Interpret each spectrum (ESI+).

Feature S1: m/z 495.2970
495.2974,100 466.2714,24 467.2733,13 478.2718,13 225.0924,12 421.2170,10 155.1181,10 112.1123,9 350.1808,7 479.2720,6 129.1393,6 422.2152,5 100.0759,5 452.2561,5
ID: Fragments: 478.2718 C28H36N3O4+, 466.2714 C27H36N3O4+. Ion C28H39N4O4+, likely [M+H]+ of C28H38N4O4; structure open. (p = 0.97). Retention 169 s.
Candidates for C28H38N4O4 [M+H]+, with the chance of each: O=C1CC2NCCCNCCCCN(CCCN1)C(=O)CCc1ccc(O)c(c1)Oc1ccc2cc1 (in silico): 0.08 | O=C1CC2NCCCNCCCCN(CCCN1)C(=O)C(Cc1ccc(O)cc1)c1cc2ccc1O (in silico): 0.03 | not listed: 0.89

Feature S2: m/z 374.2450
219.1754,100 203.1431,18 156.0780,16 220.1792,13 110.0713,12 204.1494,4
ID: Assigned ions: 219.1754 C15H23O+, 203.1431 C14H19O+, 110.0713 C5H8N3+. Ion C21H32N3O3+, likely [M+H]+ of C21H31N3O3; structure open. (p = 0.97). Retention 241 s.
Candidates for C21H31N3O3 [M+H]+, with the chance of each: CC(C)(C)c1cc(CNC(Cc2cnc[nH]2)C(=O)O)cc(C(C)(C)C)c1O (in silico): 0.20 | not listed: 0.80

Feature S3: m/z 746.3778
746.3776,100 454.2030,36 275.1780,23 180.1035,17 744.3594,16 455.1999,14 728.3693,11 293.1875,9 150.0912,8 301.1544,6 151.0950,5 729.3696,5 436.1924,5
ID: C43H51F3N3O5+ fits the precursor and fragments; [M+H]+ of C43H50F3N3O5. Structure not assigned. Retention 264 s.

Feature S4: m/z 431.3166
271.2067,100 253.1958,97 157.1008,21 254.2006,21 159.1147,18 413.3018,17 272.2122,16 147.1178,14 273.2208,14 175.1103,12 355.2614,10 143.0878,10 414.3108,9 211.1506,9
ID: Main product ions: 413.3018 C27H41O3+, 271.2067 C19H27O+, 253.1958 C19H25+, 157.1008 C12H13+. Ion C27H43O4+, likely [M+H]+ of C27H42O4; structure open. Likely class: Steroids and steroid derivatives. (p = 0.97). Retention 399 s.

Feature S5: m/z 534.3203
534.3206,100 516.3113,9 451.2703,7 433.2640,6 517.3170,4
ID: Ion C31H45NNaO5+, likely [M+Na]+ of C31H45NO5; structure open. Likely class: Steroids and steroid derivatives. Another ion of the same compound would help confirm this. (p = 0.92). Retention 419 s.

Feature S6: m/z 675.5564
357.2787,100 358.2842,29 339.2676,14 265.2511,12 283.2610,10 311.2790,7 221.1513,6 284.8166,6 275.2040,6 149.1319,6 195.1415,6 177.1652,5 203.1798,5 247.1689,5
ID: The ion is C42H75O6+. Likely class: Steroids and steroid derivatives. (p = 0.90). Retention 588 s.

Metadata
Source: Homo sapiens
Mass spectrometer: impact
Clinical group: Crohn's disease
Material: feces
Treatment: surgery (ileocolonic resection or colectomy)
Data set: SEED Grants - IBD Fecal
Tags: GNPS, IBD, Fecal, Metabolomics
